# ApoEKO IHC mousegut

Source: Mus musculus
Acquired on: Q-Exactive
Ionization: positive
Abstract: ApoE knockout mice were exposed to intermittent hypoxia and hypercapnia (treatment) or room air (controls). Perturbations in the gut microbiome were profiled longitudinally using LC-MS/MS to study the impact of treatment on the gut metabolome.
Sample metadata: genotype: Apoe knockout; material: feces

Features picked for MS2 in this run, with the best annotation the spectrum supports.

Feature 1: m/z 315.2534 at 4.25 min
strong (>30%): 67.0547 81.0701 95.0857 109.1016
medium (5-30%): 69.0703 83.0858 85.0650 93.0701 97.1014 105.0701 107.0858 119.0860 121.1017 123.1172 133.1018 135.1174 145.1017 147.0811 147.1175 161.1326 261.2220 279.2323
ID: Likely formula C18H34O4 ([M+H]+, ion C18H35O4+). (p = 0.79).
Fragment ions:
  279.2323: C18H31O2+ (2 H2O lost)
  261.2220: C18H29O+ (3 H2O lost)
  161.1326: C12H17+
  147.1175: C11H15+
  147.0811: C10H11O+
  145.1017: C11H13+
  135.1174: C10H15+
  133.1018: C10H13+
  123.1172: C9H15+
  121.1017: C9H13+
  119.0860: C9H11+
  109.1016: C8H13+
  107.0858: C8H11+
  105.0701: C8H9+
  97.1014: C7H13+
  95.0857: C7H11+
  93.0701: C7H9+
  85.0650: C5H9O+
  83.0858: C6H11+
  81.0701: C6H9+
  69.0703: C5H9+
  67.0547: C5H7+
Chance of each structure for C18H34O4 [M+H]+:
  18-hydroxy-(9,10)-epoxy-octadecanoate, O=C(O)CCCCCCCC1OC1CCCCCCCCO (0.10)
  not listed (0.90)

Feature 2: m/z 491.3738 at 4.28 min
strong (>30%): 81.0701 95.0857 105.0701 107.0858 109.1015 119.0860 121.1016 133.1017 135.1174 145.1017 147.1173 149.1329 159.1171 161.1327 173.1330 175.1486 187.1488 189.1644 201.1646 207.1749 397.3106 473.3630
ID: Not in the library, but it fragments like Protopanaxatriol (CC(C)=CCCC(C)(O)C1CCC2(C)C1C(O)CC1C3(C)CCC(O)C(C)(C)C3C(O)CC12C) offset by +13.9793 = +O -H2. Likely C30H50O5, observed as [M+H]+. The link is tentative.
Fragment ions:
  473.3630: C30H49O4+ (H2O lost)
  207.1749: C14H23O+
  189.1644: C14H21+
  187.1488: C14H19+
  175.1486: C13H19+
  173.1330: C13H17+
  161.1327: C12H17+
  159.1171: C12H15+
  149.1329: C11H17+
  147.1173: C11H15+
  145.1017: C11H13+
  135.1174: C10H15+
  133.1017: C10H13+
  121.1016: C9H13+
  119.0860: C9H11+
  109.1015: C8H13+
  107.0858: C8H11+
  105.0701: C8H9+
  95.0857: C7H11+
  81.0701: C6H9+

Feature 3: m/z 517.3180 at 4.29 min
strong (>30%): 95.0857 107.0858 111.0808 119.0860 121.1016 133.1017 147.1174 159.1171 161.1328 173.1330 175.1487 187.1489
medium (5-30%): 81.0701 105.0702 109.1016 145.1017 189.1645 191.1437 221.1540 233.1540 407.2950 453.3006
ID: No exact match. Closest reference: ilexgeninA, CC1CCC2(C(=O)O)CCC3(C)C(=CCC4C5(C)CCC(O)C(C)(C(=O)O)C5CCC43C)C2C1(C)O ([M+H]+ 503.3367), shifted by +13.9793 (+O -H2). Ion C30H45O7+, neutral C30H44O7. Most simply CH2 oxidized to a carbonyl, position undetermined. The formula is firmer than the structure.
Fragment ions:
  453.3006: C29H41O4+ (CH2O2 + H2O lost)
  407.2950: C28H39O2+
  233.1540: C15H21O2+
  221.1540: C14H21O2+
  191.1437: C13H19O+
  189.1645: C14H21+
  187.1489: C14H19+
  175.1487: C13H19+
  173.1330: C13H17+
  161.1328: C12H17+
  159.1171: C12H15+
  147.1174: C11H15+
  145.1017: C11H13+
  133.1017: C10H13+
  121.1016: C9H13+
  119.0860: C9H11+
  109.1016: C8H13+
  107.0858: C8H11+
  105.0702: C8H9+
  95.0857: C7H11+
  81.0701: C6H9+

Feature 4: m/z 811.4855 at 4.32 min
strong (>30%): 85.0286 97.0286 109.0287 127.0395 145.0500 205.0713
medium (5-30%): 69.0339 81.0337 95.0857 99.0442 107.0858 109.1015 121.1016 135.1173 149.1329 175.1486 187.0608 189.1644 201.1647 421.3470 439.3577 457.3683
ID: Likely formula C43H70O14 ([M+H]+, ion C43H71O14+). Class: Prenol lipids. (p = 0.99).
Fragment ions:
  457.3683: C30H49O3+
  439.3577: C30H47O2+
  421.3470: C30H45O+
  205.0713: C8H13O6+
  201.1647: C15H21+
  189.1644: C14H21+
  187.0608: C8H11O5+
  175.1486: C13H19+
  149.1329: C11H17+
  145.0500: C6H9O4+
  135.1173: C10H15+
  127.0395: C6H7O3+
  121.1016: C9H13+
  109.1015: C8H13+
  109.0287: C6H5O2+
  107.0858: C8H11+
  99.0442: C5H7O2+
  97.0286: C5H5O2+
  95.0857: C7H11+
  85.0286: C4H5O2+
  81.0337: C5H5O+
  69.0339: C4H5O+

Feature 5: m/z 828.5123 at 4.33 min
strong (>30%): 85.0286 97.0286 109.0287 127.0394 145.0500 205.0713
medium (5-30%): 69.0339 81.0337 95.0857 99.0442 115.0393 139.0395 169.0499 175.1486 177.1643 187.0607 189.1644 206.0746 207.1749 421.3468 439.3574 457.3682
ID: Likely formula C43H70O14 ([M+NH4]+, ion C43H74NO14+). Class: Prenol lipids. (p = 0.98).
Fragment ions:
  457.3682: C30H49O3+
  439.3574: C30H47O2+
  421.3468: C30H45O+
  207.1749: C14H23O+
  205.0713: C8H13O6+
  189.1644: C14H21+
  187.0607: C8H11O5+
  177.1643: C13H21+
  175.1486: C13H19+
  169.0499: C8H9O4+
  145.0500: C6H9O4+
  139.0395: C7H7O3+
  127.0394: C6H7O3+
  115.0393: C5H7O3+
  109.0287: C6H5O2+
  99.0442: C5H7O2+
  97.0286: C5H5O2+
  95.0857: C7H11+
  85.0286: C4H5O2+
  81.0337: C5H5O+
  69.0339: C4H5O+

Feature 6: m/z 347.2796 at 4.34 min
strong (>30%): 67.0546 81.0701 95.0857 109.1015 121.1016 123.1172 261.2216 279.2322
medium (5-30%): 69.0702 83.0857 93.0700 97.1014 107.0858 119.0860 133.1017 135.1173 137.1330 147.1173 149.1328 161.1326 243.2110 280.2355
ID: Likely formula C19H38O5 ([M+H]+, ion C19H39O5+). Class: Fatty Acyls. (p = 0.98).
Fragment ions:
  279.2322: C18H31O2+ (CH8O3 lost)
  261.2216: C18H29O+ (CH10O4 lost)
  243.2110: C18H27+
  161.1326: C12H17+
  149.1328: C11H17+
  147.1173: C11H15+
  137.1330: C10H17+
  135.1173: C10H15+
  133.1017: C10H13+
  123.1172: C9H15+
  121.1016: C9H13+
  119.0860: C9H11+
  109.1015: C8H13+
  107.0858: C8H11+
  97.1014: C7H13+
  95.0857: C7H11+
  93.0700: C7H9+
  83.0857: C6H11+
  81.0701: C6H9+
  69.0702: C5H9+
  67.0546: C5H7+
Chance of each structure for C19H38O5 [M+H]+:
  methyl 9,10,18-trihydroxyoctadecanoate, COC(=O)CCCCCCCC(O)C(O)CCCCCCCCO (0.04)
  9,18-dihydroxy-10-methoxyoctadecanoic acid, COC(CCCCCCCCO)C(O)CCCCCCCC(=O)O (0.04)
  10,18-dihydroxy-9-methoxyoctadecanoic acid, COC(CCCCCCCC(=O)O)C(O)CCCCCCCCO (0.04)
  not listed (0.88)

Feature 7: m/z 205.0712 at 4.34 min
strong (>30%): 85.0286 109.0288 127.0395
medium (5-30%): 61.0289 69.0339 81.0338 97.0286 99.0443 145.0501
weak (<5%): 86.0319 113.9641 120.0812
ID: Composition C8H13O6+; not identified further. (p = 1.00).
Fragment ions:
  145.0501: C6H9O4+ (C2H4O2 lost)
  127.0395: C6H7O3+ (C2H6O3 lost)
  109.0288: C6H5O2+ (C2H8O4 lost)
  99.0443: C5H7O2+
  97.0286: C5H5O2+
  85.0286: C4H5O2+
  81.0338: C5H5O+
  69.0339: C4H5O+
  61.0289: C2H5O2+

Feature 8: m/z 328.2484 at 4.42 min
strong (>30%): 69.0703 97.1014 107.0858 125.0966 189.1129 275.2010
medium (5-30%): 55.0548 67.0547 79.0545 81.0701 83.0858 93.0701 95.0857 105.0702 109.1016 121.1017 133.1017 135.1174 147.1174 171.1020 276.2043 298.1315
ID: Likely formula C18H30O4 ([M+NH4]+, ion C18H34NO4+). (p = 0.95).
Fragment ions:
  275.2010: C18H27O2+ (2 H2O + NH3 lost)
  189.1129: C9H17O4+
  171.1020: C9H15O3+
  147.1174: C11H15+
  135.1174: C10H15+
  133.1017: C10H13+
  125.0966: C8H13O+
  121.1017: C9H13+
  109.1016: C8H13+
  107.0858: C8H11+
  105.0702: C8H9+
  97.1014: C7H13+
  95.0857: C7H11+
  93.0701: C7H9+
  83.0858: C6H11+
  81.0701: C6H9+
  79.0545: C6H7+
  69.0703: C5H9+
  67.0547: C5H7+
  55.0548: C4H7+

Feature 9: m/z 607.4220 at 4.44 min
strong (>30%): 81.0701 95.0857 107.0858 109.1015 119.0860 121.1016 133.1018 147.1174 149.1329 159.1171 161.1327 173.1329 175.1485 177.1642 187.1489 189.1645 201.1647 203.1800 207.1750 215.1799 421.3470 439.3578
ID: Likely formula C35H58O8 ([M+H]+, ion C35H59O8+). Class: Prenol lipids. (p = 0.96).
Fragment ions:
  439.3578: C30H47O2+
  215.1799: C16H23+
  207.1750: C14H23O+
  203.1800: C15H23+
  201.1647: C15H21+
  189.1645: C14H21+
  187.1489: C14H19+
  177.1642: C13H21+
  175.1485: C13H19+
  173.1329: C13H17+
  161.1327: C12H17+
  159.1171: C12H15+
  149.1329: C11H17+
  147.1174: C11H15+
  133.1018: C10H13+
  121.1016: C9H13+
  119.0860: C9H11+
  109.1015: C8H13+
  107.0858: C8H11+
  95.0857: C7H11+
  81.0701: C6H9+
Chance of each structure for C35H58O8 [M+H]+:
  CC1(C)CC2C3=CCC4C5(C)CCC(O)C(C)(CO)C5CCC4(C)C3(C)CCC2(C)C(OC2OCC(O)C(O)C2O)C1O (0.13)
  CC1(C)CC2C3=CCC4C5(C)CCC(O)C(C)(CO)C5CCC4(C)C3(C)CCC2(C)C(O)C1OC1OCC(O)C(O)C1O (0.05)
  not listed (0.82)

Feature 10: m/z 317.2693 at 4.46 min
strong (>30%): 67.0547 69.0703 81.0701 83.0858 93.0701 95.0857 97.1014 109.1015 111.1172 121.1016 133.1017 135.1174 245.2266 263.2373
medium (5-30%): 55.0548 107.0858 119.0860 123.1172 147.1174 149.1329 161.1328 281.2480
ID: Likely formula C18H36O4 ([M+H]+, ion C18H37O4+). Class: Fatty Acyls. (p = 0.97).
Fragment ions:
  281.2480: C18H33O2+ (2 H2O lost)
  263.2373: C18H31O+ (3 H2O lost)
  245.2266: C18H29+ (H8O4 lost)
  161.1328: C12H17+
  149.1329: C11H17+
  147.1174: C11H15+
  135.1174: C10H15+
  133.1017: C10H13+
  123.1172: C9H15+
  121.1016: C9H13+
  119.0860: C9H11+
  111.1172: C8H15+
  109.1015: C8H13+
  107.0858: C8H11+
  97.1014: C7H13+
  95.0857: C7H11+
  93.0701: C7H9+
  83.0858: C6H11+
  81.0701: C6H9+
  69.0703: C5H9+
  67.0547: C5H7+
  55.0548: C4H7+

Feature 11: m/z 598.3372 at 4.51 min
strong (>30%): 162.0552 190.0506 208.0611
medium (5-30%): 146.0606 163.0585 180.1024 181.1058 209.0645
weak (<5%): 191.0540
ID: Unassigned.

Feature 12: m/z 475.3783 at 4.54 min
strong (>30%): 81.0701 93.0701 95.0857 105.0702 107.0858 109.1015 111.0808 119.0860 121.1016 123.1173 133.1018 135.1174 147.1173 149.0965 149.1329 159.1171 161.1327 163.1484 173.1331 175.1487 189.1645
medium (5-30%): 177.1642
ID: Composition C30H51O4+; not identified further. Class: Prenol lipids. (p = 1.00).
Fragment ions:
  189.1645: C14H21+
  177.1642: C13H21+
  175.1487: C13H19+
  173.1331: C13H17+
  163.1484: C12H19+
  161.1327: C12H17+
  159.1171: C12H15+
  149.1329: C11H17+
  149.0965: C10H13O+
  147.1173: C11H15+
  135.1174: C10H15+
  133.1018: C10H13+
  123.1173: C9H15+
  121.1016: C9H13+
  119.0860: C9H11+
  111.0808: C7H11O+
  109.1015: C8H13+
  107.0858: C8H11+
  105.0702: C8H9+
  95.0857: C7H11+
  93.0701: C7H9+
  81.0701: C6H9+

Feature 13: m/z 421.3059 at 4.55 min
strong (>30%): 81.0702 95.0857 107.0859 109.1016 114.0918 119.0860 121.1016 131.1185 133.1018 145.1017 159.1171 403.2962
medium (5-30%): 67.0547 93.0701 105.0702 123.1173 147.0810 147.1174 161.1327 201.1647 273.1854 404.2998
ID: Ion formula probably C24H41N2O4+. (p = 0.59).
Fragment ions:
  403.2962: C24H39N2O3+ (H2O lost)
  273.1854: C18H25O2+
  201.1647: C15H21+
  161.1327: C12H17+
  159.1171: C12H15+
  147.1174: C11H15+
  147.0810: C10H11O+
  145.1017: C11H13+
  133.1018: C10H13+
  131.1185: C6H15N2O+
  123.1173: C9H15+
  121.1016: C9H13+
  119.0860: C9H11+
  114.0918: C6H12NO+
  109.1016: C8H13+
  107.0859: C8H11+
  105.0702: C8H9+
  95.0857: C7H11+
  93.0701: C7H9+
  81.0702: C6H9+
  67.0547: C5H7+

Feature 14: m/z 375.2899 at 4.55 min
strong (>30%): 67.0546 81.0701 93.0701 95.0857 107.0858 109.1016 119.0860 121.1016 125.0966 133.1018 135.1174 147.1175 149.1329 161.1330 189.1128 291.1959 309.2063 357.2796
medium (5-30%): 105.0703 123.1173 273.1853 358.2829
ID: Composition C24H39O3+; not identified further. (p = 1.00).
Fragment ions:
  357.2796: C24H37O2+ (H2O lost)
  291.1959: C18H27O3+ (C6H12 lost)
  273.1853: C18H25O2+
  161.1330: C12H17+
  149.1329: C11H17+
  147.1175: C11H15+
  135.1174: C10H15+
  133.1018: C10H13+
  125.0966: C8H13O+
  123.1173: C9H15+
  121.1016: C9H13+
  119.0860: C9H11+
  109.1016: C8H13+
  107.0858: C8H11+
  105.0703: C8H9+
  95.0857: C7H11+
  93.0701: C7H9+
  81.0701: C6H9+
  67.0546: C5H7+

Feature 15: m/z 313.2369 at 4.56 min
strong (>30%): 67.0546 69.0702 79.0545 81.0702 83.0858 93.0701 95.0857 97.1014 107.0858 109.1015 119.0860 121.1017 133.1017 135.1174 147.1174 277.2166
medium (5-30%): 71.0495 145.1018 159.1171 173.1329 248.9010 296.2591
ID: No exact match. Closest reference: FA 18:2;O ([M+H]+ 297.2424), shifted by +15.9949 (+O). So [M+H]+ of C18H32O4. Most simply an extra oxygen (hydroxylated or oxidized form), position undetermined. The scaffold is a hypothesis.
Fragment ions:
  277.2166: C18H29O2+ (2 H2O lost)
  159.1171: C12H15+
  147.1174: C11H15+
  145.1018: C11H13+
  135.1174: C10H15+
  133.1017: C10H13+
  121.1017: C9H13+
  119.0860: C9H11+
  109.1015: C8H13+
  107.0858: C8H11+
  97.1014: C7H13+
  95.0857: C7H11+
  93.0701: C7H9+
  83.0858: C6H11+
  81.0702: C6H9+
  79.0545: C6H7+
  71.0495: C4H7O+
  69.0702: C5H9+
  67.0546: C5H7+

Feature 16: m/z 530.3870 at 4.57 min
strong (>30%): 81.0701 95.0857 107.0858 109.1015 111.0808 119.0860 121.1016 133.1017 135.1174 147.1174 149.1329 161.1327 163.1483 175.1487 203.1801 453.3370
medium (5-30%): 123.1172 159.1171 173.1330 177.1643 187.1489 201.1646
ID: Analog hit: 2a-Acetoxy-3,22-stictandione | CC(=O)OC1CC2(C)C(CCC3(C)C2CCC2C4(C)CCC(C)(C)C(=O)C4CCC23C)C(C)(C)C1=O | [M+NH4]+ | delta +13.9793 | +O -H2. Formula C32H48O5, [M+NH4]+. The formula is firmer than the structure.
Fragment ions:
  453.3370: C30H45O3+ (C2H7NO2 lost)
  203.1801: C15H23+
  201.1646: C15H21+
  187.1489: C14H19+
  177.1643: C13H21+
  175.1487: C13H19+
  173.1330: C13H17+
  163.1483: C12H19+
  161.1327: C12H17+
  159.1171: C12H15+
  149.1329: C11H17+
  147.1174: C11H15+
  135.1174: C10H15+
  133.1017: C10H13+
  123.1172: C9H15+
  121.1016: C9H13+
  119.0860: C9H11+
  111.0808: C7H11O+
  109.1015: C8H13+
  107.0858: C8H11+
  95.0857: C7H11+
  81.0701: C6H9+

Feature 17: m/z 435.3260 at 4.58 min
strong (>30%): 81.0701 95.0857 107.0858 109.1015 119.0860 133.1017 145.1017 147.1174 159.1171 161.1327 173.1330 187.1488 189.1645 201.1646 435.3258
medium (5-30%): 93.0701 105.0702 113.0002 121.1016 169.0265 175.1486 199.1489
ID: Composition C30H43O2+; not identified further. (p = 1.00).
Fragment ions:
  435.3258: precursor
  201.1646: C15H21+
  199.1489: C15H19+
  189.1645: C14H21+
  187.1488: C14H19+
  175.1486: C13H19+
  173.1330: C13H17+
  161.1327: C12H17+
  159.1171: C12H15+
  147.1174: C11H15+
  145.1017: C11H13+
  133.1017: C10H13+
  121.1016: C9H13+
  119.0860: C9H11+
  109.1015: C8H13+
  107.0858: C8H11+
  105.0702: C8H9+
  95.0857: C7H11+
  93.0701: C7H9+
  81.0701: C6H9+

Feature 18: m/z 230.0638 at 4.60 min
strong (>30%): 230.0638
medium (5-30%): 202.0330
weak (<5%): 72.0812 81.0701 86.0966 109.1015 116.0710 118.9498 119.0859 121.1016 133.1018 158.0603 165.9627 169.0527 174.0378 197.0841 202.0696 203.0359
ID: Likely formula C13H11NOS ([M+H]+, ion C13H12NOS+). (p = 0.86).
Fragment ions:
  230.0638: precursor
  202.0696: C12H12NS+ (CO lost)
  202.0330: C11H8NOS+ (C2H4 lost)
  174.0378: C10H8NS+ (C3H4O lost)
  158.0603: C10H8NO+ (C3H4S lost)
Chance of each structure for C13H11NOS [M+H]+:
  CCN1C(=O)c2cccc3c(S)ccc1c23 (in silico) (0.20)
  not listed (0.80)

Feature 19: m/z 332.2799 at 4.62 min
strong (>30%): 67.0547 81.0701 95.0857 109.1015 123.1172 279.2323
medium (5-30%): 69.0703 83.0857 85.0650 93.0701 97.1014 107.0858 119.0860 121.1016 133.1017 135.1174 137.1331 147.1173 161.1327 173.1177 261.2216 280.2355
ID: Likely formula C18H34O4 ([M+NH4]+, ion C18H38NO4+). (p = 0.98).
Fragment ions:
  279.2323: C18H31O2+ (2 H2O + NH3 lost)
  261.2216: C18H29O+ (H9NO3 lost)
  173.1177: C9H17O3+
  161.1327: C12H17+
  147.1173: C11H15+
  137.1331: C10H17+
  135.1174: C10H15+
  133.1017: C10H13+
  123.1172: C9H15+
  121.1016: C9H13+
  119.0860: C9H11+
  109.1015: C8H13+
  107.0858: C8H11+
  97.1014: C7H13+
  95.0857: C7H11+
  93.0701: C7H9+
  85.0650: C5H9O+
  83.0857: C6H11+
  81.0701: C6H9+
  69.0703: C5H9+
  67.0547: C5H7+

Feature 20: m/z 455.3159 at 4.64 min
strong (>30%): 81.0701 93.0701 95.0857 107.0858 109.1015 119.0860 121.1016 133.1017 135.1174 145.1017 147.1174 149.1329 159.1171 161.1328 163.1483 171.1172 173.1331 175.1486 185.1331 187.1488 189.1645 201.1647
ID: Composition C29H43O4+; not identified further. (p = 1.00).
Fragment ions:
  201.1647: C15H21+
  189.1645: C14H21+
  187.1488: C14H19+
  185.1331: C14H17+
  175.1486: C13H19+
  173.1331: C13H17+
  171.1172: C13H15+
  163.1483: C12H19+
  161.1328: C12H17+
  159.1171: C12H15+
  149.1329: C11H17+
  147.1174: C11H15+
  145.1017: C11H13+
  135.1174: C10H15+
  133.1017: C10H13+
  121.1016: C9H13+
  119.0860: C9H11+
  109.1015: C8H13+
  107.0858: C8H11+
  95.0857: C7H11+
  93.0701: C7H9+
  81.0701: C6H9+
